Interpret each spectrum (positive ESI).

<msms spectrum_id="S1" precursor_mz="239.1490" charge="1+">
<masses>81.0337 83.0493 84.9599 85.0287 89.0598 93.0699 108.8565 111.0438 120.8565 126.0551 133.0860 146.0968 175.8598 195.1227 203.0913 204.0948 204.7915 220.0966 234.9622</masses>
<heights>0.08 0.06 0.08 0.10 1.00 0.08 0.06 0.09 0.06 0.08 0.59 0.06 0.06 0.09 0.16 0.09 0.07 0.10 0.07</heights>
<label>"C5H5O+" "C5H7O+" "" "C4H5O2+" "C4H9O2+" "C7H9+" "" "C6H7O2+" "" "" "C6H13O3+" "" "" "C8H19O5+ (C2H4O lost)" "" "" "" "" ""</label>
</msms>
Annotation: Ion C10H23O6+, likely [M+H]+ of C10H22O6; structure open. Retention time: 0.9 min.
Structure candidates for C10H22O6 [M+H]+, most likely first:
- pentaethylene glycol, OCCOCCOCCOCCOCCO, p=38%
- other, p=62%

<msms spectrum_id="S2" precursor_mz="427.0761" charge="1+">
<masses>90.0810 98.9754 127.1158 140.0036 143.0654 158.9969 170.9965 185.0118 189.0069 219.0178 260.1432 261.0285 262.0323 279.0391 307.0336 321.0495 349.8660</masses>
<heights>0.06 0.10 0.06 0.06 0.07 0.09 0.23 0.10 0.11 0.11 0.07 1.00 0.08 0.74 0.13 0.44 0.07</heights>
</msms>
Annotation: Unassigned. Retention time: 0.6 min.

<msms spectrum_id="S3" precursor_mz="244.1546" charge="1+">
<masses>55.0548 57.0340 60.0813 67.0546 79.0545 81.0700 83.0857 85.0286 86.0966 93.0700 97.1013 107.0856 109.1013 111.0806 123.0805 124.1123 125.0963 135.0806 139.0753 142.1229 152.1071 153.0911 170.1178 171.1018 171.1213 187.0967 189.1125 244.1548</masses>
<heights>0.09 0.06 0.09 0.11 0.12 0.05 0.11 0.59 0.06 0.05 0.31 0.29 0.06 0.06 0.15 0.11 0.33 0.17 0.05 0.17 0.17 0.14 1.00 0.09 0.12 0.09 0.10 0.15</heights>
<label>"C4H7+" "C3H5O+" "C3H10N+" "C5H7+" "C6H7+" "C6H9+" "C6H11+" "C4H5O2+" "C5H12N+" "C7H9+" "C7H13+" "C8H11+" "C8H13+" "C7H11O+" "C8H11O+" "C8H14N+" "C8H13O+" "C9H11O+" "C8H11O2+" "C8H16NO+" "C9H14NO+ (C3H8O3 lost)" "C9H13O2+ (C3H9NO2 lost)" "C9H16NO2+ (C3H6O2 lost)" "C9H15O3+ (C3H7NO lost)" "" "C9H15O4+ (C3H7N lost)" "C9H17O4+ (C3H5N lost)" "precursor"</label>
</msms>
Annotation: The ion is C12H22NO4+. Retention time: 1.3 min.

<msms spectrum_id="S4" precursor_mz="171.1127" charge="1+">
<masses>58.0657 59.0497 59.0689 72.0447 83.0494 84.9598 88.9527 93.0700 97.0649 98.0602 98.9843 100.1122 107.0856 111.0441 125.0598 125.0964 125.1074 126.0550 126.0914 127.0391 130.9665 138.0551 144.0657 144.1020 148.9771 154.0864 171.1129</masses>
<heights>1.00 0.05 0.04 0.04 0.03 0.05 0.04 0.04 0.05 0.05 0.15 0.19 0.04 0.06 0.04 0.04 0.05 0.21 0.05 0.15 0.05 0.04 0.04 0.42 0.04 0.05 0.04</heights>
<label>"C3H8N+" "C3H7O+" "" "C3H6NO+ (C5H9NO lost)" "" "" "" "" "C6H9O+ (C2H6N2O lost)" "C5H8NO+ (C3H7NO lost)" "" "C6H14N+ (C2HNO2 lost)" "" "C6H7O2+ (C2H8N2 lost)" "C7H9O2+ (CH6N2 lost)" "" "C7H13N2+ (CH2O2 lost)" "C6H8NO2+ (C2H7N lost)" "C7H12NO+ (CH3NO lost)" "" "" "" "" "C7H14NO2+ (HCN lost)" "" "C8H12NO2+ (NH3 lost)" "precursor"</label>
</msms>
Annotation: The ion is C8H15N2O2+. Retention time: 0.9 min.

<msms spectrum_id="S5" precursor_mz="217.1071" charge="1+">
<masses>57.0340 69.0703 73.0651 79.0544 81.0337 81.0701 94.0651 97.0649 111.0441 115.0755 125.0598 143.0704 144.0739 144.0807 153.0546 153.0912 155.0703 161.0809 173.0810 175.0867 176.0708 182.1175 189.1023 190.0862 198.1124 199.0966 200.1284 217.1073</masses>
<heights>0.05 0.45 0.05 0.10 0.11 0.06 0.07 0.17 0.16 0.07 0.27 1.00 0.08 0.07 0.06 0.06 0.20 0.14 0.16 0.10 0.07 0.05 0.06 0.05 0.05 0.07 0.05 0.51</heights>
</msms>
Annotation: No confident match or formula. Retention time: 1.3 min.

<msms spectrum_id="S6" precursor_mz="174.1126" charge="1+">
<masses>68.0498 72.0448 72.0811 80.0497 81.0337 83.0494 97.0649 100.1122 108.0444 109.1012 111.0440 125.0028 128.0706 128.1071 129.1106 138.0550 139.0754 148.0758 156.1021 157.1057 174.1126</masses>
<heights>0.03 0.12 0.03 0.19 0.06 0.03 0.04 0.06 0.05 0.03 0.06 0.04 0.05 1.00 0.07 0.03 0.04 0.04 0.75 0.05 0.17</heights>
<label>"" "C3H6NO+" "" "C5H6N+ (C3H10O3 lost)" "C5H5O+ (C3H11NO2 lost)" "" "" "C6H14N+ (C2H2O3 lost)" "C6H6NO+ (C2H10O2 lost)" "" "C6H7O2+ (C2H9NO lost)" "" "C6H10NO2+ (C2H6O lost)" "C7H14NO+ (CH2O2 lost)" "" "" "C8H11O2+ (H2O + NH3 lost)" "" "C8H14NO2+ (H2O lost)" "" "precursor"</label>
</msms>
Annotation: The ion is C8H16NO3+. Retention time: 1.2 min.

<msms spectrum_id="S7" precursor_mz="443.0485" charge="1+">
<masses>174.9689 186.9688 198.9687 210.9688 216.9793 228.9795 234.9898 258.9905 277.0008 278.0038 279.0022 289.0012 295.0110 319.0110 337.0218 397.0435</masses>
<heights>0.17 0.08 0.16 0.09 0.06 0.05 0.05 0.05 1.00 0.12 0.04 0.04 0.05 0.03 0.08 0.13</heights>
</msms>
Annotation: Not annotated. Retention time: 0.4 min.

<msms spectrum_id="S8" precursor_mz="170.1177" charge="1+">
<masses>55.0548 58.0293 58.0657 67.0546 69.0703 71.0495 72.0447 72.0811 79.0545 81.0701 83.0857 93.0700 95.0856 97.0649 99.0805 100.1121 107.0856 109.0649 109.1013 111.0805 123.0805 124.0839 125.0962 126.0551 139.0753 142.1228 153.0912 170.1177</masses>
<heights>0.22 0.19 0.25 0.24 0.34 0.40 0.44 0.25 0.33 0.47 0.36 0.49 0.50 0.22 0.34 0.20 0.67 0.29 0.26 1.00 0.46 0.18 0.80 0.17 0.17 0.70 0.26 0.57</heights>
<label>"C4H7+" "C2H4NO+" "C3H8N+" "C5H7+" "C5H9+" "C4H7O+ (C5H9NO lost)" "C3H6NO+ (C6H10O lost)" "C4H10N+ (C5H6O2 lost)" "C6H7+ (C3H9NO2 lost)" "C6H9+ (C3H7NO2 lost)" "C6H11+ (C3H5NO2 lost)" "C7H9+ (C2H7NO2 lost)" "C7H11+ (C2H5NO2 lost)" "C6H9O+ (C3H7NO lost)" "C6H11O+ (C3H5NO lost)" "C6H14N+ (C3H2O2 lost)" "C8H11+ (CH5NO2 lost)" "C7H9O+ (C2H7NO lost)" "C8H13+ (CH3NO2 lost)" "C7H11O+ (C2H5NO lost)" "C8H11O+ (CH5NO lost)" "" "C8H13O+ (CH3NO lost)" "C6H8NO2+ (C3H8 lost)" "C8H11O2+ (CH5N lost)" "C8H16NO+ (CO lost)" "C9H13O2+ (NH3 lost)" "precursor"</label>
</msms>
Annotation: The ion is C9H16NO2+. May be an in-source fragment of S3. Retention time: 1.3 min.

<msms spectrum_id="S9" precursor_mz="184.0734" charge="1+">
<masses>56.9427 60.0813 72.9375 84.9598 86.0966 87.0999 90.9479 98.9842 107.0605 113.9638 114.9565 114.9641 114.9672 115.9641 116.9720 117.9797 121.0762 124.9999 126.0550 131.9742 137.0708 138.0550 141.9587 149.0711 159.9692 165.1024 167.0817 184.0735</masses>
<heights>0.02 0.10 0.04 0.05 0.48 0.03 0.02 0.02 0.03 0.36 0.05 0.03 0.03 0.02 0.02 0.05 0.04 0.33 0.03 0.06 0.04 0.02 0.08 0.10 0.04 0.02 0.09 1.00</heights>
<label>"" "C3H10N+" "" "" "C5H12N+ (H3PO4 lost)" "" "" "H4O4P+ (C5H11N lost)" "" "" "" "" "" "" "" "" "" "C2H6O4P+ (C3H9N lost)" "" "" "" "" "" "" "" "" "" "precursor"</label>
</msms>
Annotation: The ion is C5H15NO4P+. Retention time: 0.8 min.

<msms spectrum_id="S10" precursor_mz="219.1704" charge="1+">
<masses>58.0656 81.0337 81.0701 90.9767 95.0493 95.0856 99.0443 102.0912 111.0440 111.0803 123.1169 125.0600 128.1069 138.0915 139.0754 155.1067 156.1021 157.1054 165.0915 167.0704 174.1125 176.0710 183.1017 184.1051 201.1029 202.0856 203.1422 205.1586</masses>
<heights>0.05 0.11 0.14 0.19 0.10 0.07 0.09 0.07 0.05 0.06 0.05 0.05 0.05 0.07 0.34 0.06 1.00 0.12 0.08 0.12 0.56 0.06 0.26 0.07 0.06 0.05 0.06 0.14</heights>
<label>"C3H8N+" "C5H5O+" "C6H9+" "" "C6H7O+" "C7H11+" "C5H7O2+" "C5H12NO+" "C6H7O2+" "C7H11O+" "C9H15+ (CH8N2O3 lost)" "" "C7H14NO+ (C3H9NO2 lost)" "C8H12NO+ (C2H11NO2 lost)" "" "C9H15O2+ (CH8N2O lost)" "C8H14NO2+ (C2H9NO lost)" "" "" "" "C8H16NO3+ (C2H7N lost)" "" "" "" "" "" "" ""</label>
</msms>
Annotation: The ion is C10H23N2O3+. Another ion of the same compound would help confirm this. Retention time: 1.3 min.

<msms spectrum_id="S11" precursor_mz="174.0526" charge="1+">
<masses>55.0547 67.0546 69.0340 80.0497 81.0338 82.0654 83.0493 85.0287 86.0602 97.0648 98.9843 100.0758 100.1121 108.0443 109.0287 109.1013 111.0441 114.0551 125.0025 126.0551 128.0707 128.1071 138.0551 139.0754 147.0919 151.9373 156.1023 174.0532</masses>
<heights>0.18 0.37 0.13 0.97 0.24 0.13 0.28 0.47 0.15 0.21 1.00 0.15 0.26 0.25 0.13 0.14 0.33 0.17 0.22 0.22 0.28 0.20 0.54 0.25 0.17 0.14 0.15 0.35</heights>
<label>"C4H7+" "C5H7+" "C4H5O+" "C5H6N+ (C3H3NaO2 lost)" "C5H5O+ (C3H4NNaO lost)" "C5H8N+ (C3HNaO2 lost)" "C5H7O+ (C3H2NNaO lost)" "C4H5O2+ (C4H4NNa lost)" "C4H8NO+ (C4HNaO lost)" "C6H9O+ (C2NNaO lost)" "" "" "" "C6H6NO+ (C2H3NaO lost)" "C6H5O2+ (C2H4NNa lost)" "" "C6H7O2+ (C2H2NNa lost)" "C5H8NO2+ (C3HNa lost)" "" "C6H8NO2+ (C2HNa lost)" "" "" "C7H8NO2+ (CHNa lost)" "" "" "" "" "precursor"</label>
</msms>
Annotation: The ion is C8H9NNaO2+. Another ion of the same compound would help confirm this. Retention time: 0.6 min.

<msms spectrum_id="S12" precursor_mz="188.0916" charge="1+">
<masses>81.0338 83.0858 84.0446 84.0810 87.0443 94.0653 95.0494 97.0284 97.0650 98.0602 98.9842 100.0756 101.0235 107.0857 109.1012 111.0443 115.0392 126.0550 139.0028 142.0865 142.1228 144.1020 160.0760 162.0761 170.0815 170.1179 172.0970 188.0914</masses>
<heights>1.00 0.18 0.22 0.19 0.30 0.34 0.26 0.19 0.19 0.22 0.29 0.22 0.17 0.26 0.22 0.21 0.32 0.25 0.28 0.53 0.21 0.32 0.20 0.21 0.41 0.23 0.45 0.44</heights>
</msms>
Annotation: No annotation. Retention time: 0.4 min.

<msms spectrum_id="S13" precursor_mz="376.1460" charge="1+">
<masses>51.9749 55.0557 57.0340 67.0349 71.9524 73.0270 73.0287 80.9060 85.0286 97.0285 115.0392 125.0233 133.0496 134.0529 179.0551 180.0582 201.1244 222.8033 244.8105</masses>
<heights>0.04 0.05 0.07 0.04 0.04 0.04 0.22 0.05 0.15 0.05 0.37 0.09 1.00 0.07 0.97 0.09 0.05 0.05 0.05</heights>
<label>"" "" "C3H5O+" "" "" "" "C3H5O2+" "" "C4H5O2+" "C5H5O2+" "C5H7O3+" "C6H5O3+" "C5H9O4+" "" "C6H11O6+" "" "" "" ""</label>
</msms>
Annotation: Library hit: Lactobionic acid; C12H22O12; [M+NH4]+; O=C(O)C(O)C(O)C(OC1OC(CO)C(O)C(O)C1O)C(O)CO. Isomers are not excluded. (Fatty Acyls). Retention time: 0.5 min.

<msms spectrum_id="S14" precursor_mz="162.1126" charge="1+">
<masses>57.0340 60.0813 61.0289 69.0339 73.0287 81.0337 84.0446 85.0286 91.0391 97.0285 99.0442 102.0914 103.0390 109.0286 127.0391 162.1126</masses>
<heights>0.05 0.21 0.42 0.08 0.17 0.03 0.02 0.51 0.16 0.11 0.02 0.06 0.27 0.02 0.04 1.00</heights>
<label>"C3H5O+" "C3H10N+" "C2H5O2+" "C4H5O+ (C3H11NO2 lost)" "C3H5O2+ (C4H11NO lost)" "C5H5O+ (C2H11NO2 lost)" "" "C4H5O2+ (C3H11NO lost)" "C3H7O3+ (C4H9N lost)" "" "C5H7O2+ (C2H9NO lost)" "C5H12NO+ (C2H4O2 lost)" "C4H7O3+ (C3H9N lost)" "" "" "precursor"</label>
</msms>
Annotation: The ion is C7H16NO3+. Retention time: 0.3 min.

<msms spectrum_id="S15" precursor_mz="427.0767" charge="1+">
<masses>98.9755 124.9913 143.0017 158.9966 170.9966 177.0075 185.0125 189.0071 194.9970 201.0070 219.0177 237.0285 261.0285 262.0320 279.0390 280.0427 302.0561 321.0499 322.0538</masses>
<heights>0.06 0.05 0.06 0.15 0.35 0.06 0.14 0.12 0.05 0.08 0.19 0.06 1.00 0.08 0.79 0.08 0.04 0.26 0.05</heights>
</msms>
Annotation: No annotation. Retention time: 0.4 min.

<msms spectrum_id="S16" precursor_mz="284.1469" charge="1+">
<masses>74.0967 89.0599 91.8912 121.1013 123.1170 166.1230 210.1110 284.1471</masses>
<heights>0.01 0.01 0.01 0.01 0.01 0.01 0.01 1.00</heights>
<label>"C4H12N+" "C4H9O2+" "" "C9H13+" "C9H15+" "C10H16NO+" "C9H17NNaO3+ (C3H6O2 lost)" "precursor"</label>
</msms>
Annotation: Ion C12H23NNaO5+, likely [M+Na]+ of C12H23NO5; structure open. Class: Fatty Acyls. Another ion of the same compound would help confirm this. Retention time: 1.3 min.

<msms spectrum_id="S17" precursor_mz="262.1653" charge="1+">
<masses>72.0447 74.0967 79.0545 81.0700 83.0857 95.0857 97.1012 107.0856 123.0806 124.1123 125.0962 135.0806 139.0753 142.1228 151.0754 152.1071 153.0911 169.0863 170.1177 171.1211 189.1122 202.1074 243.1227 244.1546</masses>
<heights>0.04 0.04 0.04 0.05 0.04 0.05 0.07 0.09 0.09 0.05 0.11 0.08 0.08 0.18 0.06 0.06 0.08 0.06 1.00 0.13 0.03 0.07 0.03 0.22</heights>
<label>"" "" "" "C6H9+" "" "C7H11+" "C7H13+" "C8H11+" "C8H11O+" "C8H14N+" "C8H13O+" "C9H11O+" "C8H11O2+" "C8H16NO+" "C9H11O2+" "C9H14NO+" "C9H13O2+" "C9H13O3+ (C3H11NO2 lost)" "C9H16NO2+ (C3H8O3 lost)" "" "" "C9H16NO4+ (C3H8O lost)" "" "C12H22NO4+ (H2O lost)"</label>
</msms>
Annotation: The ion is C12H24NO5+. Retention time: 1.3 min.

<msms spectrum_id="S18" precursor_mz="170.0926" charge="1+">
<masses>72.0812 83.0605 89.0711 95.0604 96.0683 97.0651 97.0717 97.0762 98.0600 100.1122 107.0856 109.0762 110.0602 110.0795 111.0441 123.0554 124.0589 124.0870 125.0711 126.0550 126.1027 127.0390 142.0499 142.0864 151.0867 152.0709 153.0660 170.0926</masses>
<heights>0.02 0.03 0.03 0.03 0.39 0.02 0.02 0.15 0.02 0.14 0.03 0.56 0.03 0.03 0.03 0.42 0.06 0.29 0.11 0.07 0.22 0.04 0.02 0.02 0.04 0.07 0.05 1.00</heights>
<label>"C4H10N+ (C3H2N2O2 lost)" "C4H7N2+ (C3H5NO2 lost)" "C3H9N2O+ (C4H3NO lost)" "C5H7N2+ (C2H5NO2 lost)" "" "C6H9O+ (CH3N3O lost)" "" "C5H9N2+ (C2H3NO2 lost)" "" "" "" "C6H9N2+ (CH3NO2 lost)" "C6H8NO+ (CH4N2O lost)" "" "C6H7O2+ (CH5N3 lost)" "C6H7N2O+ (CH5NO lost)" "" "C6H10N3+ (CH2O2 lost)" "C6H9N2O+ (CH3NO lost)" "C6H8NO2+ (CH4N2 lost)" "C6H12N3+ (CO2 lost)" "" "" "" "" "" "C7H9N2O2+ (NH3 lost)" "precursor"</label>
</msms>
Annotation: Ion C7H12N3O2+, likely [M+H]+ of C7H11N3O2; structure open. Retention time: 0.3 min.
Structure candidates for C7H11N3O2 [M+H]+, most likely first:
- 3-methylhistidine, Cn1cncc1CC(N)C(=O)O, p=47%
- 1-Methyl-L-histidine, Cn1cnc(CC(N)C(=O)O)c1, p=8%
- other, p=45%

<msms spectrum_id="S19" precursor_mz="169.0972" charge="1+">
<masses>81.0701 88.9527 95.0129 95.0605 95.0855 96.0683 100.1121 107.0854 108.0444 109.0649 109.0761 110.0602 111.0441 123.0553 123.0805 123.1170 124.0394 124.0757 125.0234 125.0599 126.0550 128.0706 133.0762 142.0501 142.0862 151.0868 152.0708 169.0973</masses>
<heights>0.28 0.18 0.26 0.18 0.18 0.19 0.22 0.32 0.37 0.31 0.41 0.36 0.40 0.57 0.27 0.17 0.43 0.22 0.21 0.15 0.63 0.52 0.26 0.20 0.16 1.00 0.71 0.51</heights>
<label>"C6H9+ (C2H4N2O2 lost)" "" "C5H3O2+ (C3H10N2 lost)" "C5H7N2+ (C3H6O2 lost)" "C7H11+ (CH2N2O2 lost)" "" "" "" "C6H6NO+ (C2H7NO lost)" "C7H9O+ (CH4N2O lost)" "C6H9N2+ (C2H4O2 lost)" "C6H8NO+ (C2H5NO lost)" "C6H7O2+ (C2H6N2 lost)" "C6H7N2O+ (C2H6O lost)" "" "" "C6H6NO2+ (C2H7N lost)" "C7H10NO+ (CH3NO lost)" "" "C7H9O2+ (CH4N2 lost)" "C6H8NO2+ (C2H5N lost)" "C6H10NO2+ (C2H3N lost)" "C8H9N2+ (2 H2O lost)" "" "C7H12NO2+ (HCN lost)" "C8H11N2O+ (H2O lost)" "C8H10NO2+ (NH3 lost)" "precursor"</label>
</msms>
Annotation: The ion is C8H13N2O2+. Retention time: 0.5 min.

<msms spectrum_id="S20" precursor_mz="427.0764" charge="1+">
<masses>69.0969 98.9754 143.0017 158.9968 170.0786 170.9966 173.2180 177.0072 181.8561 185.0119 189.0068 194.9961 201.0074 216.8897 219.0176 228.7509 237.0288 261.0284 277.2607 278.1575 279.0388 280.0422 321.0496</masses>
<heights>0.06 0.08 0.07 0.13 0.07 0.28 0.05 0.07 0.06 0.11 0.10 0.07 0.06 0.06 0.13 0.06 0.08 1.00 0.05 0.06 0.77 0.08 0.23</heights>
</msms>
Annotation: Unassigned. Retention time: 0.7 min.

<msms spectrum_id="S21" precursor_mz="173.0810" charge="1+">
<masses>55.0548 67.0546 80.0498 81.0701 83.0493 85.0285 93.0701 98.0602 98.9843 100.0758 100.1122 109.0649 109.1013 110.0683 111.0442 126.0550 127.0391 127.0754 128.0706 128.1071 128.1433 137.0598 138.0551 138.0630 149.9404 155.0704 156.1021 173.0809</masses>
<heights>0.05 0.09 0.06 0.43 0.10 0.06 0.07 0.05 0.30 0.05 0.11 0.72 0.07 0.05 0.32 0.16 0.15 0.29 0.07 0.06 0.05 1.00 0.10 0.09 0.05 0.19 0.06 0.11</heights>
<label>"C4H7+" "C5H7+" "" "C6H9+ (C2H4O4 lost)" "C5H7O+ (C3H6O3 lost)" "C4H5O2+ (C4H8O2 lost)" "C7H9+ (CH4O4 lost)" "" "" "" "" "C7H9O+ (CH2O2 + H2O lost)" "" "" "C6H7O2+ (C2H6O2 lost)" "" "C6H7O3+ (C2H6O lost)" "C7H11O2+ (CH2O2 lost)" "" "" "" "C8H9O2+ (2 H2O lost)" "" "" "" "C8H11O3+ (H2O lost)" "" "precursor"</label>
</msms>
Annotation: The ion is C8H13O4+. Retention time: 1.1 min.

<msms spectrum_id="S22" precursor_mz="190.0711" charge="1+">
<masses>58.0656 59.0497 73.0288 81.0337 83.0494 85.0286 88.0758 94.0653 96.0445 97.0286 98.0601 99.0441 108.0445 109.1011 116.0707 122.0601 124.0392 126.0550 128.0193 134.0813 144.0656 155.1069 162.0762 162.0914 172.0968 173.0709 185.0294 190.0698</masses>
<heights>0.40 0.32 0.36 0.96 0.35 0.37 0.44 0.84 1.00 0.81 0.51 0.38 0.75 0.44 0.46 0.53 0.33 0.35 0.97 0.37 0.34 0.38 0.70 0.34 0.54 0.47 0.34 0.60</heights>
<label>"C3H8N+" "C3H7O+" "C3H5O2+" "C5H5O+" "C5H7O+" "C4H5O2+" "C4H10NO+" "C6H8N+ (CH4O5 lost)" "C5H6NO+ (C2H6O4 lost)" "C5H5O2+ (C2H7NO3 lost)" "C5H8NO+ (C2H4O4 lost)" "C5H7O2+ (C2H5NO3 lost)" "C6H6NO+ (CH6O4 lost)" "" "C5H10NO2+ (C2H2O3 lost)" "" "C6H6NO2+ (CH6O3 lost)" "C6H8NO2+ (CH2O2 + H2O lost)" "" "C5H12NO3+ (C2O2 lost)" "C6H10NO3+ (CH2O2 lost)" "" "C6H12NO4+ (CO lost)" "" "" "" "" "precursor"</label>
</msms>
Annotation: The ion is C7H12NO5+. Retention time: 0.2 min.

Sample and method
Organism: Homo sapiens
Mass spectrometer: Q Exactive
Material: human milk
Tags: Human milk, Breastmilk
MassIVE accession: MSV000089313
